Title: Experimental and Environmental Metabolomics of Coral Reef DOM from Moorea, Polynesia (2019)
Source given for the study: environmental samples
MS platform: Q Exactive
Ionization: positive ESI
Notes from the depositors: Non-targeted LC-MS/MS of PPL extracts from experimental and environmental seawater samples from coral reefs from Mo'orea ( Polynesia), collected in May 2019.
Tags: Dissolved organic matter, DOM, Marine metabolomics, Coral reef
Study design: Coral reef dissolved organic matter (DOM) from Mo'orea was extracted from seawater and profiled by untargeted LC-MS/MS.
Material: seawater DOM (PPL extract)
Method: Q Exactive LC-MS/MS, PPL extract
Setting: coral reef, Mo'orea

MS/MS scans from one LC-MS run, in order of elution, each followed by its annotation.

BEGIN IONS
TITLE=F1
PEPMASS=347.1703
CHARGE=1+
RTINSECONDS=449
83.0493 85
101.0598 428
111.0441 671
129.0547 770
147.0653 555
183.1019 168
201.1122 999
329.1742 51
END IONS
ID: C16H27O8+; most likely C16H26O8 as [M+H]+. No structure assigned. Estimated probability 0.91.
Possible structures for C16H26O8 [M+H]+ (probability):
6-[4-(5-carboxypentanoyloxy)butoxy]-6-oxohexanoic acid, O=C(O)CCCCC(=O)OCCCCOC(=O)CCCCC(=O)O, p=0.42
6-[3-(5-carboxypentanoyloxy)butoxy]-6-oxohexanoic acid, CC(CCOC(=O)CCCCC(=O)O)OC(=O)CCCCC(=O)O, p=0.15
CC(COC(=O)CCCCC(=O)O)COC(=O)CCCCC(=O)O, p=0.05
none of these, p=0.38

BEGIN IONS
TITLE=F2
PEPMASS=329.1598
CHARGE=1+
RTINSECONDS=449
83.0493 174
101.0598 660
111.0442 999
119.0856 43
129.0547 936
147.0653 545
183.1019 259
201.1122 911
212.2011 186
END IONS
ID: Main product ions: 201.1122 C10H17O4+, 183.1019 C10H15O3+, 147.0653 C6H11O4+, 129.0547 C6H9O3+, 111.0442 C6H7O2+, 101.0598 C5H9O2+. The ion is C16H25O7+. Estimated probability 0.99.
Possible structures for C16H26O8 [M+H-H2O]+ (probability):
6-[4-(5-carboxypentanoyloxy)butoxy]-6-oxohexanoic acid, O=C(O)CCCCC(=O)OCCCCOC(=O)CCCCC(=O)O, p=0.16
6-[3-(5-carboxypentanoyloxy)butoxy]-6-oxohexanoic acid, CC(CCOC(=O)CCCCC(=O)O)OC(=O)CCCCC(=O)O, p=0.12
CC(COC(=O)CCCCC(=O)O)COC(=O)CCCCC(=O)O, p=0.12
none of these, p=0.60

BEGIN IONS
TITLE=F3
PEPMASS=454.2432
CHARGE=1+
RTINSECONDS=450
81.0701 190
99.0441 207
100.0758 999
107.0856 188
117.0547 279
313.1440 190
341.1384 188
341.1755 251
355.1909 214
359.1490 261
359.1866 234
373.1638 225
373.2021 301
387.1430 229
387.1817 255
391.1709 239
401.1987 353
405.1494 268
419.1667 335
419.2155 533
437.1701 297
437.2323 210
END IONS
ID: The ion is C23H36NO8+. Estimated probability 0.99.

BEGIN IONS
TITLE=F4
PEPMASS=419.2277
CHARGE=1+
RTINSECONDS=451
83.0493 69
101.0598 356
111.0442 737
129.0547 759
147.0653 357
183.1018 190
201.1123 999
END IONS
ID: Fragments: 201.1123 C10H17O4+, 183.1018 C10H15O3+, 147.0653 C6H11O4+, 129.0547 C6H9O3+, 111.0442 C6H7O2+, 101.0598 C5H9O2+. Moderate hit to (AA-BD)2 linear, O=C(O)CCCCC(=O)OCCCCOC(=O)CCCCC(=O)OCCCCO; C20H34O9 as [M+H]+. The formula is firmer than the structure.

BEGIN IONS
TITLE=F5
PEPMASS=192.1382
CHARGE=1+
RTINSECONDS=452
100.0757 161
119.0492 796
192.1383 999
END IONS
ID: [M+H]+ of C12H17NO: DEET, CCN(CC)C(=O)c1cccc(C)c1. Likely class: Benzene and substituted derivatives. Estimated probability 0.94.
Possible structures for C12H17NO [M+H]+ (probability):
DEET, CCN(CC)C(=O)c1cccc(C)c1, p=0.94
none of these, p=0.06

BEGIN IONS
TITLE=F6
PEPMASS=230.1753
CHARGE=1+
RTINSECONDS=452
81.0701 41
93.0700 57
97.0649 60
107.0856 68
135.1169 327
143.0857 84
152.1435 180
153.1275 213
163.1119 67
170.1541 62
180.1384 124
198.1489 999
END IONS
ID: Main product ions: 198.1489 C11H20NO2+, 180.1384 C11H18NO+, 153.1275 C10H17O+, 152.1435 C10H18N+, 135.1169 C10H15+, 107.0856 C8H11+. C12H24NO3+; most likely C12H23NO3 as [M+H]+. No structure assigned. Likely class: Fatty Acyls. Estimated probability 1.00.

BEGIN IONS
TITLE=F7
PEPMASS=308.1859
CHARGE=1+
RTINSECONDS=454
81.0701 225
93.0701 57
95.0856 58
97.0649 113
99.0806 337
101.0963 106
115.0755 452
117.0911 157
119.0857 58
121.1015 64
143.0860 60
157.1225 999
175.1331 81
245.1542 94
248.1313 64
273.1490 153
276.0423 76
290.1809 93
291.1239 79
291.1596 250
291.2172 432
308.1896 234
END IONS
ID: Fragments: 157.1225 C9H17O2+, 115.0755 C6H11O2+. C17H26NO4+; most likely C17H22O4 as [M+NH4]+. No structure assigned. Estimated probability 0.96.

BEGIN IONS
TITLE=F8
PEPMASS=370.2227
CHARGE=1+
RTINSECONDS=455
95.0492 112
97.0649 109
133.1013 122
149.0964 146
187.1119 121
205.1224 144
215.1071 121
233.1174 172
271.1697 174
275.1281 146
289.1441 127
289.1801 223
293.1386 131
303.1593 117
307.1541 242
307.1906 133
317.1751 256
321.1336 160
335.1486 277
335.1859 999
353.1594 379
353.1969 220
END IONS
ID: Fragments: 335.1859 C19H27O5+, 317.1751 C19H25O4+. C19H32NO6+; most likely C19H28O6 as [M+NH4]+. No structure assigned. Estimated probability 0.96.

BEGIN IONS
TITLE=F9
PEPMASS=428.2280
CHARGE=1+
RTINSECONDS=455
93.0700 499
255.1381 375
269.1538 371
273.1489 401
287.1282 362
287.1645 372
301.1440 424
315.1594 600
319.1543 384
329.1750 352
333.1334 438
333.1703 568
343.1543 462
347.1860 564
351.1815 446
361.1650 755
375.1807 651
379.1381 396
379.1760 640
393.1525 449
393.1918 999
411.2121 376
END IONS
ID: Assigned ions: 393.1918 C21H29O7+, 379.1760 C20H27O7+, 375.1807 C21H27O6+, 361.1650 C20H25O6+. C21H34NO8+; most likely C21H30O8 as [M+NH4]+. No structure assigned. Estimated probability 0.97.

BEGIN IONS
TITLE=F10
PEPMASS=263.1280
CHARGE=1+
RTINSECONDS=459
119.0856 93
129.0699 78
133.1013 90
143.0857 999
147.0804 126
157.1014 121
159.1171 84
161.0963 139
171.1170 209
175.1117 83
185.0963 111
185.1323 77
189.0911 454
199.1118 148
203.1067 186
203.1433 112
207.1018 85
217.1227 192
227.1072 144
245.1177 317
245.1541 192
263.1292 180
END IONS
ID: Fragments: 245.1177 C15H17O3+, 217.1227 C14H17O2+, 203.1067 C13H15O2+, 189.0911 C12H13O2+, 171.1170 C13H15+, 143.0857 C11H11+. The ion is C15H19O4+. Estimated probability 1.00.

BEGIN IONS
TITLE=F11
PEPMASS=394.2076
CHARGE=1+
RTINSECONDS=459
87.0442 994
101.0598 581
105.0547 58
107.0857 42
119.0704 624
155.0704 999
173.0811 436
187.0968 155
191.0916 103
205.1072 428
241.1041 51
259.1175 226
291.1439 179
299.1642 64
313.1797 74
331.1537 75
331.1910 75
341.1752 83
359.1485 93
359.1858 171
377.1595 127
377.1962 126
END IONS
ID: Main product ions: 155.0704 C8H11O3+, 119.0704 C5H11O3+, 87.0442 C4H7O2+. C17H32NO9+; most likely C17H28O9 as [M+NH4]+. No structure assigned. Likely class: Carboxylic acids and derivatives. Estimated probability 1.00.

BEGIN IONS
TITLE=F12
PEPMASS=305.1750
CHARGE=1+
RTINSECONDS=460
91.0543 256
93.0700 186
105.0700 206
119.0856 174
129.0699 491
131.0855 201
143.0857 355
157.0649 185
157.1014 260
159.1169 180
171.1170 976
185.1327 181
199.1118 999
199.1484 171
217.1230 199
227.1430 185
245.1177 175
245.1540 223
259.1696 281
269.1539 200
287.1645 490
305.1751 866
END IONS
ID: Fragment formulas: 199.1118 C14H15O+, 171.1170 C13H15+. The ion is C18H25O4+. Estimated probability 1.00.
